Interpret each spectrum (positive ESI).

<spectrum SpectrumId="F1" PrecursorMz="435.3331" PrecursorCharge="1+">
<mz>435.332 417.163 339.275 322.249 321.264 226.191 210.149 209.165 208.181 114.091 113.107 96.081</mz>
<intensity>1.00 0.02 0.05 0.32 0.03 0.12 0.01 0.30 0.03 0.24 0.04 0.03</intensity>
<ann>"C24H43N4O3+ (precursor)" "" "C18H35N4O2+" "C18H32N3O2+" "C18H33N4O+" "C12H24N3O+" "C12H20NO2+" "C12H21N2O+" "C12H22N3+" "C6H12NO+" "C6H13N2+" "C6H10N+"</ann>
</spectrum>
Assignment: Tentative composition C24H43N4O3+. It comes off at 3.9 min.

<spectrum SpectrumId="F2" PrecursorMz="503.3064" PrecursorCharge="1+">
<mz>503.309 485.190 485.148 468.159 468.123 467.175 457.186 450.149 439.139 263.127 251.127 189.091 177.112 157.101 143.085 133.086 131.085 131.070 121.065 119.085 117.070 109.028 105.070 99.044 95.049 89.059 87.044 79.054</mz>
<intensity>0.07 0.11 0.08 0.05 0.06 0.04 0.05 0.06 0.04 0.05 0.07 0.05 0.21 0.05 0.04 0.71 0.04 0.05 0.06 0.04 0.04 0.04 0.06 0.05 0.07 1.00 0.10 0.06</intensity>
<ann>"C22H47O12+ (precursor)" "" "" "" "" "" "" "" "" "C15H19O4+" "C14H19O4+" "C12H13O2+" "C8H17O4+" "C12H13+" "C11H11+" "C6H13O3+" "C10H11+" "C6H11O3+" "C8H9O+" "C9H11+" "C9H9+" "C6H5O2+" "C8H9+" "C5H7O2+" "C6H7O+" "C4H9O2+" "C4H7O2+" "C6H7+"</ann>
</spectrum>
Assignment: C22H46O12, seen as [M+H]+; assigned to undecaethylene glycol, OCCOCCOCCOCCOCCOCCOCCOCCOCCOCCOCCO. It comes off at 3.9 min.
Candidates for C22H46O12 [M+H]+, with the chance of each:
undecaethylene glycol, OCCOCCOCCOCCOCCOCCOCCOCCOCCOCCOCCO: 92%
none of these: 8%

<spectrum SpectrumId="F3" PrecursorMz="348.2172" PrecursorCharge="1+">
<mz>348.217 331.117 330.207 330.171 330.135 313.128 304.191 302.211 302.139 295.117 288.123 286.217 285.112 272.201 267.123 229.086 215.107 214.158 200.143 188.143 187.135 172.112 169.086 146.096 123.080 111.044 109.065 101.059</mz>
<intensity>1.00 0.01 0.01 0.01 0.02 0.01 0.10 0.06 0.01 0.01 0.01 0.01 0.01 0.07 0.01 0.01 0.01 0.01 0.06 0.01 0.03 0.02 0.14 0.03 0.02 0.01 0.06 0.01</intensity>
<ann>"C20H30NO4+ (precursor)" "" "" "" "" "" "C18H26NO3+" "C19H28NO2+" "" "" "" "C19H28NO+" "" "C18H26NO+" "" "" "C14H15O2+" "C15H20N+" "C14H18N+" "C13H18N+" "C13H17N+•" "C12H14N+" "C9H13O3+" "C10H12N+" "C8H11O+" "C6H7O2+" "C7H9O+" "C5H9O2+"</ann>
</spectrum>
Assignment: Likely formula C20H29NO4 ([M+H]+, ion C20H30NO4+). It comes off at 4.1 min.

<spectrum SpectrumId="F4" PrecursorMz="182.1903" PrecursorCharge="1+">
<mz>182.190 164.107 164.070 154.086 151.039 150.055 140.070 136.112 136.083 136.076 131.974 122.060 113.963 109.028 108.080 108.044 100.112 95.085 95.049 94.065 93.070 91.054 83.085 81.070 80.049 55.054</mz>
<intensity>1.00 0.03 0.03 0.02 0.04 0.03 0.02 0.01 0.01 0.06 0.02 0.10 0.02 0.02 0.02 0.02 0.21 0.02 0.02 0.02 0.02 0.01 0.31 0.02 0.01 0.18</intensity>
<ann>"C12H24N+ (precursor)" "" "" "" "" "" "" "" "" "" "" "" "" "" "" "" "C6H14N+" "C7H11+" "" "" "C7H9+" "" "C6H11+" "C6H9+" "" "C4H7+"</ann>
</spectrum>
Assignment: Composition C12H24N+; not identified further. It comes off at 4.1 min.

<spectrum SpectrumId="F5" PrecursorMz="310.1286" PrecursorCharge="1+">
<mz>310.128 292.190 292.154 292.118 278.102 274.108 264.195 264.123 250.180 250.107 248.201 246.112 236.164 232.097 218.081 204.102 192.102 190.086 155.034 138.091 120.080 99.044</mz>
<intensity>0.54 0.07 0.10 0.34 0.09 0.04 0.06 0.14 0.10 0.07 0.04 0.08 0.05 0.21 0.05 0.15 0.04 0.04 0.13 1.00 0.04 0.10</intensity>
<ann>"C15H20NO6+ (precursor)" "" "" "C15H18NO5+" "C14H16NO5+" "C15H16NO4+" "" "C14H18NO4+" "" "C13H16NO4+" "" "C14H16NO3+" "" "C13H14NO3+" "C12H12NO3+" "C12H14NO2+" "C11H14NO2+" "C11H12NO2+" "C7H7O4+" "C8H12NO+" "C8H10N+" "C5H7O2+"</ann>
</spectrum>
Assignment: Composition C15H20NO6+; not identified further. It comes off at 3.9 min.

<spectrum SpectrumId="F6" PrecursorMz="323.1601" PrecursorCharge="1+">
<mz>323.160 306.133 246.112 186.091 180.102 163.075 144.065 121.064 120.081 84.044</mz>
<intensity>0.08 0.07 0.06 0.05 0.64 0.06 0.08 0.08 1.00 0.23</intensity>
<ann>"C16H23N2O5+ (precursor)" "" "" "" "C10H14NO2+" "C10H11O2+" "C6H10NO3+" "C8H9O+" "C8H10N+" ""</ann>
</spectrum>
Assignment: Level 3: related to the [M+H]+ ion of 3-amino-4-((1-methoxy-1-oxo-3-phenylpropan-2-yl)amino)-2-oxobutanoic acid pentanoyl chloride, CCCCC(=O)NC(CNC(Cc1ccccc1)C(=O)OC)C(=O)C(=O)O, with -C3H4O (-56.0262 Da). So [M+H]+ of C16H22N2O5. The link is tentative. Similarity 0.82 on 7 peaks. It comes off at 4.0 min.

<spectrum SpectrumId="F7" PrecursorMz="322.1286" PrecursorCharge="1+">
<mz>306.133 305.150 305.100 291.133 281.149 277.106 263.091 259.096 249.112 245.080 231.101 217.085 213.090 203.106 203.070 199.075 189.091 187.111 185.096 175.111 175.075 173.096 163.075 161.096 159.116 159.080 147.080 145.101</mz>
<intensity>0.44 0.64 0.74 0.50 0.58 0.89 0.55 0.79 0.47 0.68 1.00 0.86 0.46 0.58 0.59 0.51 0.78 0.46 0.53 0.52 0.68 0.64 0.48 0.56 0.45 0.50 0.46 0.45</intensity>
<ann>"" "" "" "" "" "C15H17O5+" "C14H15O5+" "C15H15O4+" "C14H17O4+" "C14H13O4+" "C14H15O3+" "C13H13O3+" "C14H13O2+" "C13H15O2+" "C12H11O3+" "C13H11O2+" "C12H13O2+" "C13H15O+" "C13H13O+" "C12H15O+" "C11H11O2+" "C12H13O+" "C10H11O2+" "C11H13O+" "C12H15+" "C11H11O+" "C10H11O+" "C11H13+"</ann>
</spectrum>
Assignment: Composition C16H20NO6+; not identified further. It comes off at 3.9 min.

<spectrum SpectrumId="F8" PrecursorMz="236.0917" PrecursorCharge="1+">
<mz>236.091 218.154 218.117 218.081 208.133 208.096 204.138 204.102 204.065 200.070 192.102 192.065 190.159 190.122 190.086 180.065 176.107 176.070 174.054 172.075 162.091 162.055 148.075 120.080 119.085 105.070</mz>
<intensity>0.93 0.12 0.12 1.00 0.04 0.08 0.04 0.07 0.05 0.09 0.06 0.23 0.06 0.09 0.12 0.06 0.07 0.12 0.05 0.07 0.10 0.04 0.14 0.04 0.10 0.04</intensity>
<ann>"C12H14NO4+ (precursor)" "" "" "C12H12NO3+" "" "C11H14NO3+" "" "" "C11H10NO3+" "C12H10NO2+" "C11H14NO2+" "C10H10NO3+" "" "" "C11H12NO2+" "C9H10NO3+" "" "C10H10NO2+" "C10H8NO2+" "C11H10NO+" "C10H12NO+" "C9H8NO2+" "C9H10NO+" "C8H10N+" "C9H11+" "C8H9+"</ann>
</spectrum>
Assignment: Composition C12H14NO4+; not identified further. It comes off at 3.8 min.

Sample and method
Instrument: Orbitrap Fusion Lumos
Run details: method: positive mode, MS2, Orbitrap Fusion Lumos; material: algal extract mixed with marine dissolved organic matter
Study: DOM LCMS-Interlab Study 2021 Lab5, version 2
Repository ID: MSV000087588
